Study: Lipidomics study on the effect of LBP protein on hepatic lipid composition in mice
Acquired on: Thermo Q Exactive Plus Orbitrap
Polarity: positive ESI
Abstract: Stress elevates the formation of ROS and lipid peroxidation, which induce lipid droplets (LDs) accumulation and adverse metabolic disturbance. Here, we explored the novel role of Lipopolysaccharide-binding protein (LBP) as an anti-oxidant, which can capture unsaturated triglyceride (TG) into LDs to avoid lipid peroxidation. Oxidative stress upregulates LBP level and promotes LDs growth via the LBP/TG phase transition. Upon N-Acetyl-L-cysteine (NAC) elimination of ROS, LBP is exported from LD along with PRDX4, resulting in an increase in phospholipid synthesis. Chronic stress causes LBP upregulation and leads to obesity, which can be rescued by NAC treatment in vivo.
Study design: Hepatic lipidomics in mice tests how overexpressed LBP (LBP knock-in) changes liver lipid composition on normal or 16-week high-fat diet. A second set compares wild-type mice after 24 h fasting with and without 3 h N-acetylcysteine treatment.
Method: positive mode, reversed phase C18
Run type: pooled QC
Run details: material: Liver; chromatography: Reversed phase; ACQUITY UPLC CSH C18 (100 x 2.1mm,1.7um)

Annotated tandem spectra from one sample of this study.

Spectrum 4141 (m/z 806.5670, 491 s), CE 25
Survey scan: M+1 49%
184.0729	100	C5H15NO4P+
806.5681	5	C46H81NO8P+ (precursor)
86.0968	4	C5H12N+
124.9996	2
Lipid PC 38:6 (C46H80NO8P, [M+H]+); chains and positions are not fixed. (p = 0.97)

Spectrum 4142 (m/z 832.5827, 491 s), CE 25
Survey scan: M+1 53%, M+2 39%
184.0729	100	C5H15NO4P+
832.5833	4	C48H83NO8P+ (precursor)
86.0968	4	C5H12N+
124.9997	2
C48H83NO8P+; most likely C48H82NO8P as [M+H]+. No structure assigned. (p = 0.99)

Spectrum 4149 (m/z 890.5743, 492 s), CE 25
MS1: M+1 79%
613.5183	100	C40H69O4+
327.2887	46	C20H39O3+
506.3383	23
184.0733	11
95.0857	9	C7H11+
203.1789	8
81.0701	7	C6H9+
91.0545	6	C7H7+
97.1014	6	C7H13+
109.1012	5	C8H13+
PI 37:4, C46H81O13P, [M+NH4]+; phosphatidylinositol by its class-specific fragments. Only the total of carbons and double bonds is known.

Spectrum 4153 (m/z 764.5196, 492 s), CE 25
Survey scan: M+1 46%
623.5024	100
337.2729	34
81.0703	8	C6H9+
95.0858	8	C7H11+
203.1791	5	C15H23+
119.0855	5	C9H11+
91.0547	5	C7H7+
93.0703	4	C7H9+
133.1011	4
339.2889	4
Fragments are those of a phosphatidylethanolamine. Mass fits PE 38:6, C43H74NO8P, as [M+H]+. Sum composition; the individual chains are not resolved.

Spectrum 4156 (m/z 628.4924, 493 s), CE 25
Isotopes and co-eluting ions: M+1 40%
283.2261	100
81.0703	27	C6H9+
95.0859	26	C7H11+
109.1012	20	C8H13+
121.1012	15	C9H13+
385.2731	14	C25H37O3+
93.0702	13	C7H9+
83.0860	11	C6H11+
135.1167	11	C10H15+
123.1169	10	C9H15+
Lipid: DG 14:1_22:6 (C39H62O5, [M+NH4]+).

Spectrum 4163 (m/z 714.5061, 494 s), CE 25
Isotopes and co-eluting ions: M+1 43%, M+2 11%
573.4861	100
81.0703	7	C6H9+
95.0858	6	C7H11+
121.1011	4	C9H13+
237.2206	4
135.1166	4
123.1168	3
83.0858	3
109.1014	3
263.2365	3
phosphatidylethanolamine; PE 34:3; C39H72NO8P; [M+H]+.

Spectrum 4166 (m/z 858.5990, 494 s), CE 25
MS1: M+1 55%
184.0729	100	C5H15NO4P+
86.0968	4	C5H12N+
858.6002	4	C50H85NO8P+ (precursor)
124.9997	2
C50H85NO8P+; most likely C50H84NO8P as [M+H]+. No structure assigned. Likely class: Glycerophospholipids. (p = 0.98)

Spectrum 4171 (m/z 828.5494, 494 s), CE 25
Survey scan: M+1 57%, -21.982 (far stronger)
645.4838	100
769.4765	44	C43H71NaO8P+
828.5496	31	C46H80NNaO8P+ (precursor)
146.9814	30	C2H5NaO4P+
86.0968	16	C5H12N+
623.5027	11
184.0730	6
513.2371	3
C46H80NNaO8P+; most likely C46H80NO8P as [M+Na]+. No structure assigned. (p = 0.97)

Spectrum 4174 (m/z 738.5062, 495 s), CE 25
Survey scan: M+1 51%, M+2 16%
597.4866	100
313.2726	47
95.0857	10	C7H11+
81.0703	6	C6H9+
131.0854	5	C10H11+
91.0546	5	C7H7+
109.1013	5	C8H13+
239.2358	5
201.1631	4
119.0855	4
Level 3: PE 36:5 | C41H72NO8P | [M+H]+. Sum composition; the individual chains are not resolved.

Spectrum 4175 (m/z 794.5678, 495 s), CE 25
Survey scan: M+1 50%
184.0729	100	C5H15NO4P+
86.0968	4	C5H12N+
794.5672	4	C45H81NO8P+ (precursor)
C45H81NO8P+; most likely C45H80NO8P as [M+H]+. No structure assigned. (p = 1.00)

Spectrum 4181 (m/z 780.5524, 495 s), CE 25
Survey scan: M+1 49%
184.0729	100	C5H15NO4P+
780.5522	5	C44H79NO8P+ (precursor)
86.0967	4
124.9996	2
C44H79NO8P+; most likely C44H78NO8P as [M+H]+. No structure assigned. (p = 1.00)

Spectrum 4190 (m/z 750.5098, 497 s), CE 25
184.0731	100	C5H15NO4P+
609.4868	80
95.0860	12	C7H11+
624.5079	10
575.4998	7
91.0547	7	C7H7+
109.1015	7	C8H13+
81.0707	7	C6H9+
85.1015	6	C6H13+
313.2744	5	C19H37O3+
Composition C42H73NO8P+; not identified further. Likely class: Glycerophospholipids. (p = 0.98)

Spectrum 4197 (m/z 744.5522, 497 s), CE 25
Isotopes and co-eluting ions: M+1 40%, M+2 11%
184.0729	100	C5H15NO4P+
744.5542	5	C41H79NO8P+ (precursor)
86.0968	4
C41H79NO8P+; most likely C41H78NO8P as [M+H]+. No structure assigned. Likely class: Glycerophospholipids. (p = 1.00)

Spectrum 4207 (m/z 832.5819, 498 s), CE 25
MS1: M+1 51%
184.0729	100	C5H15NO4P+
86.0968	5	C5H12N+
832.5839	4	C48H83NO8P+ (precursor)
124.9996	2
C48H83NO8P+; most likely C48H82NO8P as [M+H]+. No structure assigned. (p = 0.99)

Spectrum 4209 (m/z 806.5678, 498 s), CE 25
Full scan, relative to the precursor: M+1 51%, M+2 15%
184.0730	100	C5H15NO4P+
185.0764	23
186.0774	8
86.0968	4	C5H12N+
124.9998	2
Lipid: PC 38:6 (C46H80NO8P, [M+H]+).

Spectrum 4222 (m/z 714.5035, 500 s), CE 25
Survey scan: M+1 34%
573.4861	100
95.0858	6	C7H11+
81.0703	4	C6H9+
109.1013	4
121.1010	4
93.0702	3
239.2365	3
83.0860	2
135.1165	2
[M+H]+ of PE 34:3, C39H72NO8P (rule-based lipid annotation). Only the total of carbons and double bonds is known.

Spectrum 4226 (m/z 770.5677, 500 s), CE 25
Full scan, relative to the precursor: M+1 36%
184.0730	100	C5H15NO4P+
770.5676	4	C43H81NO8P+ (precursor)
86.0968	4
124.9997	2
Composition C43H81NO8P+; not identified further. (p = 0.99)

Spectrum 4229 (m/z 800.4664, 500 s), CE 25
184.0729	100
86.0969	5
Unassigned.

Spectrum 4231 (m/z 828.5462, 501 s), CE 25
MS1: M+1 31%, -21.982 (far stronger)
645.4843	100
769.4769	45	C43H71NaO8P+
828.5499	30	C46H80NNaO8P+ (precursor)
146.9815	29	C2H5NaO4P+
86.0968	16	C5H12N+
623.5023	12
513.2372	3
184.0732	3
C46H80NNaO8P+; most likely C46H80NO8P as [M+Na]+. No structure assigned. (p = 0.97)

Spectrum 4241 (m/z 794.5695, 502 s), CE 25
184.0730	100	C5H15NO4P+
794.5696	4	C45H81NO8P+ (precursor)
86.0968	4
124.9999	2
C45H81NO8P+; most likely C45H80NO8P as [M+H]+. No structure assigned. (p = 1.00)
